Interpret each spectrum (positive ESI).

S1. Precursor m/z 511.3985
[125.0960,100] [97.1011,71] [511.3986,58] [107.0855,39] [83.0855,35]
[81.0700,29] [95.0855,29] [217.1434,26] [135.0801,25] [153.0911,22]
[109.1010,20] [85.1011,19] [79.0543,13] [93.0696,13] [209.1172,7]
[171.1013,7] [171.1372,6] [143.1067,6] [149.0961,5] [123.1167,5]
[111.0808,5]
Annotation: Best ion formula, uncertain: C30H55O6+. Another ion of the same compound would help confirm this. Estimated probability 0.84. Eluted at 8.5 min.
Assigned peaks: 511.3986 precursor; 217.1434 C11H21O4+; 209.1172 C12H17O3+; 171.1372 C10H19O2+; 171.1013 C9H15O3+; 153.0911 C9H13O2+; 149.0961 C10H13O+; 143.1067 C8H15O2+; 135.0801 C9H11O+; 125.0960 C8H13O+; 123.1167 C9H15+; 111.0808 C7H11O+; 109.1010 C8H13+; 107.0855 C8H11+; 97.1011 C7H13+; 95.0855 C7H11+; 93.0696 C7H9+; 85.1011 C6H13+; 83.0855 C6H11+; 81.0700 C6H9+; 79.0543 C6H7+

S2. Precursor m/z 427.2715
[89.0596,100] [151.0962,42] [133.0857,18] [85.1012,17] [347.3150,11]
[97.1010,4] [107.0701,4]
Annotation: Ion C20H43O7S+, likely [M+H]+ of C20H42O7S; structure open. Estimated probability 0.96. Eluted at 5.7 min.
Chance of each structure for C20H42O7S [M+H]+: 2-[2-(2-tetradecoxyethoxy)ethoxy]ethyl hydrogen sulfate, CCCCCCCCCCCCCCOCCOCCOCCOS(=O)(=O)O: 0.55; something else: 0.45
Assigned peaks: 347.3150 C20H43O4+; 151.0962 C6H15O4+; 133.0857 C6H13O3+; 107.0701 C4H11O3+; 97.1010 C7H13+; 89.0596 C4H9O2+; 85.1012 C6H13+

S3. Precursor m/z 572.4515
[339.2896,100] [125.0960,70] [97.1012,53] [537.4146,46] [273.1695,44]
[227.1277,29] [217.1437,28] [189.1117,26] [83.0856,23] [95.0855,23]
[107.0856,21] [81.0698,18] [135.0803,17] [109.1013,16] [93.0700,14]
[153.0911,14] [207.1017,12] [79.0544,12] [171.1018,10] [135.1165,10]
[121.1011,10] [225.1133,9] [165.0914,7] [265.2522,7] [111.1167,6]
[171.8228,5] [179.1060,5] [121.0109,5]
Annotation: Ion C32H62NO7+, likely [M+NH4]+ of C32H58O7; structure open. Estimated probability 0.99. Eluted at 8.5 min.
Assigned peaks: 537.4146 C32H57O6+; 339.2896 C21H39O3+; 273.1695 C14H25O5+; 265.2522 C18H33O+; 227.1277 C12H19O4+; 217.1437 C11H21O4+; 207.1017 C12H15O3+; 189.1117 C9H17O4+; 179.1060 C11H15O2+; 171.1018 C9H15O3+; 165.0914 C10H13O2+; 153.0911 C9H13O2+; 135.1165 C10H15+; 135.0803 C9H11O+; 125.0960 C8H13O+; 121.1011 C9H13+; 111.1167 C8H15+; 109.1013 C8H13+; 107.0856 C8H11+; 97.1012 C7H13+; 95.0855 C7H11+; 93.0700 C7H9+; 83.0856 C6H11+; 81.0698 C6H9+; 79.0544 C6H7+

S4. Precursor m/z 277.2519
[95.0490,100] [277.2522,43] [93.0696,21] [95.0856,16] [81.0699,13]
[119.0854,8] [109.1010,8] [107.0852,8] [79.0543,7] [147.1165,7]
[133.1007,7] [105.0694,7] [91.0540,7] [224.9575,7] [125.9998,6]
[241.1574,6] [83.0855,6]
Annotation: The ion is C19H33O+. Estimated probability 1.00. Eluted at 7.4 min.
Assigned peaks: 277.2522 precursor; 147.1165 C11H15+; 133.1007 C10H13+; 119.0854 C9H11+; 109.1010 C8H13+; 107.0852 C8H11+; 105.0694 C8H9+; 95.0856 C7H11+; 95.0490 C6H7O+; 93.0696 C7H9+; 91.0540 C7H7+; 83.0855 C6H11+; 81.0699 C6H9+; 79.0543 C6H7+

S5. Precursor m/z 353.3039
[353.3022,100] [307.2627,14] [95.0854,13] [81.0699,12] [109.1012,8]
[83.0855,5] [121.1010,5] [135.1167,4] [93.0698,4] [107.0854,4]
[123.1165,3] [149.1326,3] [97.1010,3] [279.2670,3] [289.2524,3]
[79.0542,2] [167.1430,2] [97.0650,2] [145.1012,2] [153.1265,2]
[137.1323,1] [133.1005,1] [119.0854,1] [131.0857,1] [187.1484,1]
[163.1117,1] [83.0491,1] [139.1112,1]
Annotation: Level 3: related to FA 18:2 ethyl ester, with +C2H4O (+44.0262 Da). Formula C22H40O3, [M+H]+. The link is tentative. Eluted at 8.0 min.
Assigned peaks: 353.3022 precursor; 307.2627 C20H35O2+; 289.2524 C20H33O+; 167.1430 C11H19O+; 163.1117 C11H15O+; 153.1265 C10H17O+; 149.1326 C11H17+; 139.1112 C9H15O+; 137.1323 C10H17+; 135.1167 C10H15+; 133.1005 C10H13+; 123.1165 C9H15+; 121.1010 C9H13+; 119.0854 C9H11+; 109.1012 C8H13+; 107.0854 C8H11+; 97.1010 C7H13+; 97.0650 C6H9O+; 95.0854 C7H11+; 93.0698 C7H9+; 83.0855 C6H11+; 83.0491 C5H7O+; 81.0699 C6H9+; 79.0542 C6H7+

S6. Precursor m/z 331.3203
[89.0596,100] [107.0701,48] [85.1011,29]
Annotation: The ion is C20H43O3+. May be an in-source fragment. Estimated probability 1.00. Eluted at 6.8 min.
Assigned peaks: 107.0701 C4H11O3+; 85.1011 C6H13+

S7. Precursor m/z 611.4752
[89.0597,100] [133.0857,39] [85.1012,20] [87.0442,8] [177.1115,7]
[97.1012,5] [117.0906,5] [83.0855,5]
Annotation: The ion is C32H67O10+. Estimated probability 0.94. Eluted at 7.2 min.
Assigned peaks: 177.1115 C8H17O4+; 133.0857 C6H13O3+; 117.0906 C6H13O2+; 97.1012 C7H13+; 89.0597 C4H9O2+; 87.0442 C4H7O2+; 85.1012 C6H13+; 83.0855 C6H11+

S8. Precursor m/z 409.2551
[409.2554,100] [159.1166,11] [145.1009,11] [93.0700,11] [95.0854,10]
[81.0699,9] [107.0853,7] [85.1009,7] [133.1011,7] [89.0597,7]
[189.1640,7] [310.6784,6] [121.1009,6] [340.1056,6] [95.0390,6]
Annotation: Ion C21H38NaO6+, likely [M+Na]+ of C21H38O6; structure open. Another ion of the same compound would help confirm this. Estimated probability 0.92. Eluted at 6.9 min.
Assigned peaks: 409.2554 precursor; 189.1640 C14H21+; 159.1166 C12H15+; 145.1009 C11H13+; 133.1011 C10H13+; 121.1009 C9H13+; 107.0853 C8H11+; 95.0854 C7H11+; 93.0700 C7H9+; 85.1009 C6H13+; 81.0699 C6H9+

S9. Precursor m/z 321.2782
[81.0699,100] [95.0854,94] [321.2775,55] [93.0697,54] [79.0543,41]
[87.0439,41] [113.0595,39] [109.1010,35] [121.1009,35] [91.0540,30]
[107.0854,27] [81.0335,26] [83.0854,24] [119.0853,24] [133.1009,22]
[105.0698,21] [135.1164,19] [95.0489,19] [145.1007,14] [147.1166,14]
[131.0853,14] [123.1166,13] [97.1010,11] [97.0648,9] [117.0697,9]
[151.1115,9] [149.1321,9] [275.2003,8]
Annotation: The ion is C21H37O2+. Estimated probability 1.00. Eluted at 6.8 min.
Assigned peaks: 321.2775 precursor; 151.1115 C10H15O+; 149.1321 C11H17+; 147.1166 C11H15+; 145.1007 C11H13+; 135.1164 C10H15+; 133.1009 C10H13+; 131.0853 C10H11+; 123.1166 C9H15+; 121.1009 C9H13+; 119.0853 C9H11+; 117.0697 C9H9+; 113.0595 C6H9O2+; 109.1010 C8H13+; 107.0854 C8H11+; 105.0698 C8H9+; 97.1010 C7H13+; 97.0648 C6H9O+; 95.0854 C7H11+; 95.0489 C6H7O+; 93.0697 C7H9+; 91.0540 C7H7+; 87.0439 C4H7O2+; 83.0854 C6H11+; 81.0699 C6H9+; 81.0335 C5H5O+; 79.0543 C6H7+

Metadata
Organism listed for the study: Homo sapiens
Instrument: Q Exactive
Study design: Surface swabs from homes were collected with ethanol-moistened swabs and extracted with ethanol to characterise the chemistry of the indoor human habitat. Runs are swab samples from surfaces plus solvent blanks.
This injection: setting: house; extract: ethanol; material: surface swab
Dataset: Homechem LCMS data
Keywords: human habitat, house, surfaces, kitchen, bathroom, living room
